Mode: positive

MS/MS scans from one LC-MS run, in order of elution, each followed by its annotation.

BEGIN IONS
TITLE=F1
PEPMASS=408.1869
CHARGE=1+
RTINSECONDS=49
100.040 36
126.047 31
145.048 78
149.059 33
151.039 30
153.056 31
161.057 30
167.070 999 C9H11O3+
168.075 76
169.081 34
180.085 78
181.090 36
185.041 30
193.088 46
211.096 364 C11H15O4+ (loss of C6H15NO6)
222.091 41 C15H12NO+ (loss of C2H18O9)
225.111 37
229.107 451 C11H17O5+ (loss of C6H13NO5)
230.113 103
234.061 55 C8H12NO7+ (loss of C9H18O3)
239.087 37
294.087 32
303.087 42
324.165 37
351.151 32
374.138 34
406.039 32
406.214 41
END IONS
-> Ion C17H30NO10+, likely [M+NH4]+ of C17H26O10; structure open.
Candidates for C17H26O10 [M+NH4]+, with the chance of each: COc1cc(CC(O)CO)cc(OC)c1OC1OC(CO)C(O)C(O)C1O, p=52%; Todatriol glucoside, COc1cc(CC(O)COC2OC(CO)C(O)C(O)C2O)cc(O)c1OC, p=10%; COc1cc(CC(O)COC2OC(CO)C(O)C(O)C2O)cc(OC)c1O, p=6%; something else, p=32%

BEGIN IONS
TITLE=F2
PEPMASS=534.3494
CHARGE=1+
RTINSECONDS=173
89.060 122 C4H9O2+
103.074 249
127.036 51
133.085 212 C6H13O3+
135.119 63
137.096 32 C9H13O+
147.101 271 C7H15O3+
168.114 37
175.146 32
177.109 98
181.052 64 C12H7NO+•
191.074 38
193.086 46 C11H13O3+
193.156 38
209.150 43
211.100 128
211.166 160
221.139 34 C10H21O5+
265.144 47 C15H21O4+
265.165 57 C12H25O6+
281.167 32
469.269 34
517.321 580 C23H49O12+ (loss of NH3)
518.322 121
519.314 44
532.252 60
532.289 113
534.347 999 C23H52NO12+ precursor
END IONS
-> Ion formula C23H52NO12+; adduct and structure open. Class: Organooxygen compounds.
Candidates for C23H48O12 [M+NH4]+, with the chance of each: COCCOCCOCCOCCOCCOCCOCCOCCOCCOCCOCCO, p=30%; OCCOCCCOCCOCCOCCOCCOCCOCCOCCOCCOCCO (in silico), p=6%; OCCCOCCOCCOCCOCCOCCOCCOCCOCCOCCOCCO, p=4%; something else, p=60%

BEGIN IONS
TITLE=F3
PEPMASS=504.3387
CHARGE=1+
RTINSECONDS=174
87.041 123
89.059 495 C4H9O2+
103.039 87 C4H7O3+
109.099 90
127.072 197
133.085 477 C6H13O3+
135.117 137 C10H15+
147.104 179
177.113 370 C8H17O4+
191.131 197 C12H17NO+•
193.159 102 C13H21O+
195.101 72 C11H15O3+
211.112 79 C15H15O+
211.171 670
212.174 78
235.103 79
235.154 137 C11H23O5+
239.148 82 C10H23O6+
265.139 141
341.219 81
449.237 77
467.245 109
487.310 968 C22H47O11+ (loss of NH3)
488.319 430
489.328 98
501.298 82
502.286 200
504.336 999 C22H50NO11+ precursor
END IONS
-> Ion formula C22H50NO11+; adduct and structure open. Another ion of the same compound would help confirm this.

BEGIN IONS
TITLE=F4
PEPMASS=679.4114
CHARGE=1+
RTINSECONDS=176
87.044 62 C4H7O2+
89.059 395 C4H9O2+
90.064 42
103.039 238 C4H7O3+
131.067 65
133.086 665 C6H13O3+
137.060 50 C8H9O2+
147.066 41 C6H11O4+
177.113 397 C8H17O4+
221.139 159
235.121 51
265.161 51
307.154 149 C17H23O5+
309.166 117
309.192 87
345.136 72
349.188 49
391.179 46 C14H31O12+
395.204 142
396.207 48
397.246 49
411.173 55
441.272 52
547.336 52
635.389 48
661.392 41
663.345 129
679.410 999 C30H63O16+ precursor
END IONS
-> C30H62O16, seen as [M+H]+; assigned to HO-PEG15-OH, OCCOCCOCCOCCOCCOCCOCCOCCOCCOCCOCCOCCOCCOCCOCCO.
Candidates for C30H62O16 [M+H]+, with the chance of each: HO-PEG15-OH, OCCOCCOCCOCCOCCOCCOCCOCCOCCOCCOCCOCCOCCOCCOCCO, p=92%; something else, p=8%

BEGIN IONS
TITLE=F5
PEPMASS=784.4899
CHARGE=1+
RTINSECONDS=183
87.043 49
89.059 190 C4H9O2+
91.064 9
117.090 11 C6H13O2+
131.071 15
132.052 7
133.086 205 C6H13O3+
159.101 15 C8H15O3+
167.074 13
175.098 18
177.112 98 C8H17O4+
178.114 18
221.139 23 C10H21O5+
353.102 8
353.212 9
377.186 8
383.205 8
410.214 10
439.195 11
485.310 8
499.202 11
523.290 10
573.330 8
767.467 132
768.413 11
768.461 60 C33H70NO18+ (loss of CH4)
769.453 19
784.490 999 C34H74NO18+ precursor
END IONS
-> Ion formula C34H74NO18+; adduct and structure open.

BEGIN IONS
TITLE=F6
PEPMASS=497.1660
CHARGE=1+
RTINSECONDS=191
123.042 23
125.062 40
151.039 999 C8H7O3+
152.043 82
153.056 155
154.061 22
167.067 22
169.049 149 C8H9O4+
185.081 342 C9H13O4+
186.080 28
211.070 25
233.147 35
251.055 21
251.093 27
251.164 34
253.065 29
279.134 31
295.082 139 C14H15O7+
297.150 49
313.092 283 C14H17O8+ (loss of C9H12O4)
321.089 23
383.174 23
440.229 20
461.288 26
479.132 21
479.261 22
494.270 33
495.259 71
END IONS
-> Ion C23H29O12+, likely [M+H]+ of C23H28O12; structure open. Class: Tannins.
Candidates for C23H28O12 [M+H]+, with the chance of each: COc1cc(C(=O)OCC2OC(Oc3cc(OC)c(OC)c(OC)c3)C(O)C(O)C2O)ccc1O, p=52%; something else, p=48%

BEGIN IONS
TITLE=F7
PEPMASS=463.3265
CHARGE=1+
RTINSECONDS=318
81.069 32
85.029 35
97.100 28
121.103 56
123.118 28
135.117 56 C10H15+
139.111 54 C9H15O+
149.136 28
153.129 51
163.057 40
167.145 42
171.139 40
177.165 35
181.158 42 C12H21O+
185.155 43
191.180 30
199.167 87
209.190 31
213.187 52
241.225 33
247.242 179 C18H31+
248.246 46
265.253 409 C18H33O+ (loss of C6H14O7)
266.255 69
283.263 999 C18H35O2+ (loss of C6H12O6)
284.267 174
285.271 30
461.290 33
END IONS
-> Ion C24H47O8+, likely [M+H]+ of C24H46O8; structure open. Class: Fatty Acyls.

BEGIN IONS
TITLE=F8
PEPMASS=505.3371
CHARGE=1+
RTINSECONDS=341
85.028 283 C4H5O2+
109.027 146
121.102 58 C9H13+
127.039 60 C6H7O3+
133.101 30
139.114 28
143.109 41
145.050 999 C6H9O4+
145.103 28
146.052 80
169.053 41
177.165 43
185.152 31
187.061 473 C8H11O5+
188.061 38
205.070 779 C8H13O6+
206.074 112
207.069 39
207.183 29
247.242 100 C18H31+
265.252 118 C18H33O+
283.263 393 C18H35O2+
284.266 75
285.274 29
359.256 29
485.321 35
502.295 43
503.327 116
END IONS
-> Ion C26H49O9+, likely [M+H]+ of C26H48O9; structure open. Class: Fatty Acyls.

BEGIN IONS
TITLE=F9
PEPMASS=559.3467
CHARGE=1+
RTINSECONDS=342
85.028 53 C4H5O2+
97.029 91
115.039 57 C5H7O3+
121.101 18
127.038 90 C6H7O3+
135.114 15
145.049 108 C6H9O4+
145.103 15
181.048 78
199.060 37
241.072 369
242.075 19
259.082 999 C11H15O7+
260.088 131
265.252 35
277.095 18
283.262 29
293.202 15
301.179 16
345.183 16
357.237 15
391.284 25
541.333 102
542.341 43
543.291 16
556.397 18
557.311 18
557.362 37
END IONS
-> Ion formula C29H51O10+; adduct and structure open.

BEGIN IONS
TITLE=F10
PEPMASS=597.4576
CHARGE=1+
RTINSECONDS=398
87.043 21
89.059 294 C4H9O2+
90.062 15
131.071 20
133.086 354 C6H13O3+
134.090 27
177.112 209 C8H17O4+
178.114 21
221.139 83 C10H21O5+
222.140 13
257.249 14
265.167 38
283.177 20
309.191 19
327.202 38
371.228 61 C16H35O9+
372.236 23
415.255 999 C18H39O10+ (loss of C13H26)
416.257 205
417.263 29
597.457 35 C31H65O10+ precursor
END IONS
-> Ion C31H65O10+, likely [M+H]+ of C31H64O10; structure open.
Candidates for C31H64O10 [M+H]+, with the chance of each: CCCCCCCCCCCC(C)OCCOCCOCCOCCOCCOCCOCCOCCOCCO (in silico), p=7%; CCCCCCCCCCCCCOCCOCCOCCOCCOCCOCCOCCOCCOCCO, p=6%; CCCCCCCC(CCCCC)OCCOCCOCCOCCOCCOCCOCCOCCOCCO, p=4%; something else, p=83%

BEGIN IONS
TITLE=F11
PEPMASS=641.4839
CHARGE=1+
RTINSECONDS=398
87.044 18
89.059 320 C4H9O2+
90.062 19
131.068 26
133.086 463 C6H13O3+
134.090 32
169.195 13
175.096 14
177.113 250 C8H17O4+
221.139 100 C10H21O5+
222.145 14
239.151 18
257.249 17
265.167 41
283.176 27
309.193 32
315.290 14
318.210 13
327.202 24
353.225 31
371.230 42
415.253 26
441.267 17
459.280 999 C20H43O11+ (loss of C13H26)
460.283 269
461.284 47
638.423 18
641.487 40 C33H69O11+ precursor
END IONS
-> Ion C33H69O11+, likely [M+H]+ of C33H68O11; structure open.
Candidates for C33H68O11 [M+H]+, with the chance of each: CCCCCCCCCCCC(C)OCCOCCOCCOCCOCCOCCOCCOCCOCCOCCO, p=24%; C13-Alcohol-10-ethoxylate, CCCCCCCCCCCCCOCCOCCOCCOCCOCCOCCOCCOCCOCCOCCO, p=4%; something else, p=72%
